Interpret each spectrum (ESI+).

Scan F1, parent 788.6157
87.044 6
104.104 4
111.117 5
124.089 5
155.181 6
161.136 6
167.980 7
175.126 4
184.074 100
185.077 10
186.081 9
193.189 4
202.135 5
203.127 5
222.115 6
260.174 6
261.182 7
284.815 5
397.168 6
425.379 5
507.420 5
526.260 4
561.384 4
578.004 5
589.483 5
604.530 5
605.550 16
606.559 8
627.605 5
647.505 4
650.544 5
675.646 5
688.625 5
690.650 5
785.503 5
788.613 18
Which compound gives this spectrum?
Lipid: PC 36:1 (C44H86NO8P, [M+H]+). Retention time: 10.2 min.
Peak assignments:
  87.044 C4H7O2+
  111.117 C8H15+
  184.074 C5H15NO4P+
  203.127 C10H19O4+
  425.379 C30H49O+
  604.530 C38H70NO4+
  605.550 C39H73O4+
  647.505 C36H72O7P+
  650.544 C36H77NO6P+
  688.625 C44H82NO4+ (loss of H5O4P)
  788.613 C44H87NO8P+ (precursor)

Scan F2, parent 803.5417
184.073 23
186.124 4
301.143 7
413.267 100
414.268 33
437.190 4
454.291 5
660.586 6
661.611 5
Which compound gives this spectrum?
Ion formula C48H76NaO8+; adduct and structure open. Retention time: 9.8 min.

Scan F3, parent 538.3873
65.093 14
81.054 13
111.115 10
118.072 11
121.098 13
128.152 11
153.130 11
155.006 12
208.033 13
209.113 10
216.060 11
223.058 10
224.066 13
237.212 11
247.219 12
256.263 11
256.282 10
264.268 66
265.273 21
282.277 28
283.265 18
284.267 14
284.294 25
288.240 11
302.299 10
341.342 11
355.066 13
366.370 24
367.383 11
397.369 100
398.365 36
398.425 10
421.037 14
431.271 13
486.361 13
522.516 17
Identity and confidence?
Fragments are those of a lysophosphatidylethanolamine. Mass fits LPE 22:0, C27H56NO7P, as [M+H]+. Retention time: 8.9 min.
Peak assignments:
  256.263 C16H34NO+
  264.268 C18H34N+
  282.277 C18H36NO+
  283.265 C18H35O2+
  284.294 C18H38NO+
  341.342 C22H45O2+
  366.370 C24H48NO+
  397.369 C25H49O3+
  398.365 C24H48NO3+

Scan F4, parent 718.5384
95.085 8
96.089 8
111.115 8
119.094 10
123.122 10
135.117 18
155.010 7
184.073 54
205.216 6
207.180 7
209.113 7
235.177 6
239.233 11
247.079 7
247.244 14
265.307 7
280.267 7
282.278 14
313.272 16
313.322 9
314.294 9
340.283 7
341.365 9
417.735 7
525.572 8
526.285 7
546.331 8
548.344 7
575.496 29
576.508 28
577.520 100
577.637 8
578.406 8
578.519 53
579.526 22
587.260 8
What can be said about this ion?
Ion formula C39H77NO8P+; adduct and structure open. Retention time: 7.5 min.
Peak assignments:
  95.085 C7H11+
  135.117 C10H15+
  155.010 C3H8O5P+
  184.073 C5H15NO4P+
  247.244 C18H31+
  282.278 C18H36NO+
  313.272 C19H37O3+
  340.283 C20H38NO3+
  576.508 C33H71NO4P+
  577.520 C37H69O4+

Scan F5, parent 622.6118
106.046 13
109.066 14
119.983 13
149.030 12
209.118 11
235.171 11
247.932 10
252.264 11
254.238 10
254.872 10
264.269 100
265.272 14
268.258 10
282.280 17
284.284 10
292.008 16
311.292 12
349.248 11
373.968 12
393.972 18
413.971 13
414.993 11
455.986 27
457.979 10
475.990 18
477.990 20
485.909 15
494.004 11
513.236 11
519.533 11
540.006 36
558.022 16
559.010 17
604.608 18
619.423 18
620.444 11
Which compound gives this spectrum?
Lipid: Cer 18:1;O2/22:0 (C40H79NO3, [M+H]+). Retention time: 10.3 min.
Peak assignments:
  235.171 C15H23O2+
  264.269 C18H34N+
  282.280 C18H36NO+
  604.608 C40H78NO2+ (loss of H2O)

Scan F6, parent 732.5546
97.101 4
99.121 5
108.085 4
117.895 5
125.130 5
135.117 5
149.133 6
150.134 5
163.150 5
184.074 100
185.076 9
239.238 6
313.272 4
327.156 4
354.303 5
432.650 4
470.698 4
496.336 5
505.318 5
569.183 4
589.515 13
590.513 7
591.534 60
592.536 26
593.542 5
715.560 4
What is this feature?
Ion formula C40H79NO8P+; adduct and structure open. Retention time: 9.3 min.
Peak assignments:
  97.101 C7H13+
  135.117 C10H15+
  149.133 C11H17+
  184.074 C5H15NO4P+
  239.238 C16H31O+
  313.272 C19H37O3+
  327.156 C13H28O7P+
  354.303 C21H40NO3+
  496.336 C24H51NO7P+
  590.513 C37H68NO4+
  591.534 C38H71O4+

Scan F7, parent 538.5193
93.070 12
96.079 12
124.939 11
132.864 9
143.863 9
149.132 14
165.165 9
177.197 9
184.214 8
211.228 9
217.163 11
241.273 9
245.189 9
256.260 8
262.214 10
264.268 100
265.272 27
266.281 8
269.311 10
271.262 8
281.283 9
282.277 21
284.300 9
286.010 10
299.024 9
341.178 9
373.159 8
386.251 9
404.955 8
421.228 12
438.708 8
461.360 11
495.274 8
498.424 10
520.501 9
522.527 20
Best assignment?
[M+H]+ of Cer 18:1;O2/16:0, C34H67NO3 (rule-based lipid annotation). Double-bond positions are not determined. Retention time: 9.4 min.
Peak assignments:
  93.070 C7H9+
  149.132 C11H17+
  165.165 C12H21+
  245.189 C17H25O+
  264.268 C18H34N+
  271.262 C17H35O2+
  281.283 C19H37O+

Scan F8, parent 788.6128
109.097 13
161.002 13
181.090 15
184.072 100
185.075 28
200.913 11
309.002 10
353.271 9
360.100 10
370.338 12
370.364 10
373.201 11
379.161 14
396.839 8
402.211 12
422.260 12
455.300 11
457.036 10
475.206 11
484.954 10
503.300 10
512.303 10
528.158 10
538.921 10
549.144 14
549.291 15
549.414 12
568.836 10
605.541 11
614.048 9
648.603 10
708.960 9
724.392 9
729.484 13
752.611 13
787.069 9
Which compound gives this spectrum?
Level 3: PC 36:1 | C44H86NO8P | [M+H]+. Retention time: 7.5 min.
Peak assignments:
  184.072 C5H15NO4P+
  648.603 C38H83NO4P+

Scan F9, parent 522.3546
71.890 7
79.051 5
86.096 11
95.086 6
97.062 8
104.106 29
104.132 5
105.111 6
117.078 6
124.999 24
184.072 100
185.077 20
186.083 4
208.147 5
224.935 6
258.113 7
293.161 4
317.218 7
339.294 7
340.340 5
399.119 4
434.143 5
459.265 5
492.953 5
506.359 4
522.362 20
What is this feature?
Fragments are those of a lysophosphatidylcholine. Mass fits LPC 18:1, C26H52NO7P, as [M+H]+. Double-bond position and branching are not determined. Retention time: 6.9 min.
Peak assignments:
  86.096 C5H12N+
  95.086 C7H11+
  104.106 C5H14NO+
  124.999 C2H6O4P+
  184.072 C5H15NO4P+
  522.362 C26H53NO7P+ (precursor)

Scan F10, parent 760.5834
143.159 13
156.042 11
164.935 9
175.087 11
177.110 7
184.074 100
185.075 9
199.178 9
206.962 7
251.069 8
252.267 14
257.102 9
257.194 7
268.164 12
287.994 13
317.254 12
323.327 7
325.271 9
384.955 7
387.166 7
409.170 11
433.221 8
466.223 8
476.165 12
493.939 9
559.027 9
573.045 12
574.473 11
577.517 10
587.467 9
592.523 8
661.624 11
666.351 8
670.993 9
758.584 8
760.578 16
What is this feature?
PC 34:1, C42H82NO8P, [M+H]+; phosphatidylcholine by its class-specific fragments. Retention time: 7.2 min.
Peak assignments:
  156.042 C3H11NO4P+
  252.267 C17H34N+
  577.517 C37H69O4+
  760.578 C42H83NO8P+ (precursor)

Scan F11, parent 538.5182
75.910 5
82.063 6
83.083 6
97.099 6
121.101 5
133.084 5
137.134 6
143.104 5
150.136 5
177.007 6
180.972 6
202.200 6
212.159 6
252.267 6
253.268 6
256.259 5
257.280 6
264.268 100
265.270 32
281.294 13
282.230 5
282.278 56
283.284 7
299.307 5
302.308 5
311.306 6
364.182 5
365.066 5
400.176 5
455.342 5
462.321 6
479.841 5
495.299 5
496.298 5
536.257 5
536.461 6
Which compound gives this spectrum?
Cer 18:1;O2/16:0, C34H67NO3, [M+H]+; ceramide by its class-specific fragments. Retention time: 9.8 min.
Peak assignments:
  121.101 C9H13+
  252.267 C17H34N+
  264.268 C18H34N+
  282.278 C18H36NO+
  302.308 C18H40NO2+

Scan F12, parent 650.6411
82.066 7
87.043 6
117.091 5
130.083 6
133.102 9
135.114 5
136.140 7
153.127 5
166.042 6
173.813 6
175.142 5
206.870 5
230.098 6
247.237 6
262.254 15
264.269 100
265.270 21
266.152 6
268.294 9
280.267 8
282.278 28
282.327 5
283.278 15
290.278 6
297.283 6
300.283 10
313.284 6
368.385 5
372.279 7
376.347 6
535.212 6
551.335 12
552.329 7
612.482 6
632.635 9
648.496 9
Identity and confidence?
ceramide; Cer 18:1;O2/24:0; C42H83NO3; [M+H]+. Retention time: 10.2 min.
Peak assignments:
  82.066 C5H8N+
  87.043 C4H7O2+
  117.091 C6H13O2+
  133.102 C10H13+
  153.127 C10H17O+
  262.254 C18H32N+
  264.269 C18H34N+
  282.278 C18H36NO+
  632.635 C42H82NO2+ (loss of H2O)

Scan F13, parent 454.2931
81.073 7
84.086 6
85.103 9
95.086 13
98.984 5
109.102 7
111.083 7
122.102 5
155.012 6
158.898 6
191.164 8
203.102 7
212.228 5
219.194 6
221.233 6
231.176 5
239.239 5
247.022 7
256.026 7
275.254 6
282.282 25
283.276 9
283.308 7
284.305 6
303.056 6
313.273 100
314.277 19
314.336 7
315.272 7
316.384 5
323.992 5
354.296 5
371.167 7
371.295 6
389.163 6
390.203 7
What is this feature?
Lipid: LPE 16:0 (C21H44NO7P, [M+H]+). Retention time: 6.7 min.
Peak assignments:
  95.086 C7H11+
  98.984 H4O4P+
  109.102 C8H13+
  191.164 C10H23O3+
  219.194 C12H27O3+
  231.176 C16H23O+
  239.239 C16H31O+
  313.273 C19H37O3+

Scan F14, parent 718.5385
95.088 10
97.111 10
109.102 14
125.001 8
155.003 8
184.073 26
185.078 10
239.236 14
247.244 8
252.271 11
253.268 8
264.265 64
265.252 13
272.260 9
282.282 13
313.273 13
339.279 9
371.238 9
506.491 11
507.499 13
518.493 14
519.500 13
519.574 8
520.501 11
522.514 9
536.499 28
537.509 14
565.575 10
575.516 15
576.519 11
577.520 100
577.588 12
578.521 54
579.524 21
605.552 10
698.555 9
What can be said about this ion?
Ion formula C39H77NO8P+; adduct and structure open. Retention time: 10.6 min.
Peak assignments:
  109.102 C8H13+
  125.001 C2H6O4P+
  184.073 C5H15NO4P+
  239.236 C16H31O+
  247.244 C18H31+
  265.252 C18H33O+
  272.260 C16H34NO2+
  313.273 C19H37O3+
  506.491 C33H64NO2+
  518.493 C34H64NO2+
  575.516 C34H72O4P+
  577.520 C37H69O4+

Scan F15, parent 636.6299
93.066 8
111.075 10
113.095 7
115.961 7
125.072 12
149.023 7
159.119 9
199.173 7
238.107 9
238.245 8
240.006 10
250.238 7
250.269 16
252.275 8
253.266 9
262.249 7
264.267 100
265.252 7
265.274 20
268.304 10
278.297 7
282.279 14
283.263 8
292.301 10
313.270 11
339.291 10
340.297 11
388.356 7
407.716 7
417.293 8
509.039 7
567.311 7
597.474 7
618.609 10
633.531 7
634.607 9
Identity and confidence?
Head-group and chain ions give ceramide: Cer 18:1;O2/23:0, C41H81NO3, [M+H]+. Retention time: 10.7 min.
Peak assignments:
  113.095 C7H13O+
  264.267 C18H34N+
  265.252 C18H33O+
  282.279 C18H36NO+
  283.263 C18H35O2+
  292.301 C20H38N+
  339.291 C21H39O3+

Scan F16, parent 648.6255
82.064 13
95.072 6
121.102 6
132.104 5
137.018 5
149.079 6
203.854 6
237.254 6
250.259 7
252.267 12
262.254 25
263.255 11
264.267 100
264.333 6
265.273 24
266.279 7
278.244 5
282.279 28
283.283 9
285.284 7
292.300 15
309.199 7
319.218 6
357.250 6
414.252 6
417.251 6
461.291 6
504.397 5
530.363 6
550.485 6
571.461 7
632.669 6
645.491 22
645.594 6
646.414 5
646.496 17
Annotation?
Level 3: Cer 18:1;O2/24:1 | C42H81NO3 | [M+H]+. Retention time: 10.1 min.
Peak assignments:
  82.064 C5H8N+
  121.102 C9H13+
  252.267 C17H34N+
  262.254 C18H32N+
  264.267 C18H34N+
  282.279 C18H36NO+
  292.300 C20H38N+

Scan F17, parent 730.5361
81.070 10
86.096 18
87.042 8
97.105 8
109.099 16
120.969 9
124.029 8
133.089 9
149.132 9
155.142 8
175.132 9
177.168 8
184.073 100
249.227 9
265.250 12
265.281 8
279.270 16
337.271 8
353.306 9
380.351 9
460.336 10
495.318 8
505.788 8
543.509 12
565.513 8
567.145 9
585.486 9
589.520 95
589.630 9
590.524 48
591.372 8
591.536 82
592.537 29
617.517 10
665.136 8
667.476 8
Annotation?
Ion formula C40H77NO8P+; adduct and structure open. Likely class: Glycerophospholipids. Retention time: 10.2 min.
Peak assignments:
  81.070 C6H9+
  86.096 C5H12N+
  120.969 C2H2O4P+
  149.132 C11H17+
  175.132 C9H19O3+
  184.073 C5H15NO4P+
  265.250 C18H33O+
  279.270 C19H35O+
  337.271 C21H37O3+
  353.306 C22H41O3+
  380.351 C24H46NO2+
  585.486 C38H65O4+
  589.520 C38H69O4+
  590.524 C34H73NO4P+
  591.536 C38H71O4+
  617.517 C39H69O5+

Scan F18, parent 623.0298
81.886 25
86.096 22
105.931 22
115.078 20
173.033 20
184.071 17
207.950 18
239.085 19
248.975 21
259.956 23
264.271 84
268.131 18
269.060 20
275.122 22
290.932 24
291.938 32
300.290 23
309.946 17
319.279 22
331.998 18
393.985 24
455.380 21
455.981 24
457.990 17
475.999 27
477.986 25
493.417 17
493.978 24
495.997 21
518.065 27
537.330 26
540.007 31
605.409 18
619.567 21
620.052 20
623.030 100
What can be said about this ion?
Not annotated. Retention time: 9.2 min.

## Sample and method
Study organism: Homo sapiens
Mass spectrometer: maXis
Preparation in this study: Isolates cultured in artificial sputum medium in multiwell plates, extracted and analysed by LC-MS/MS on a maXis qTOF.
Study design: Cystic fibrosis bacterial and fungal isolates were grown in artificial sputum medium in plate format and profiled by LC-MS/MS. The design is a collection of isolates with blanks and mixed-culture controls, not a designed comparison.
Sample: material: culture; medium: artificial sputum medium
Title: CF Strains ASM Media
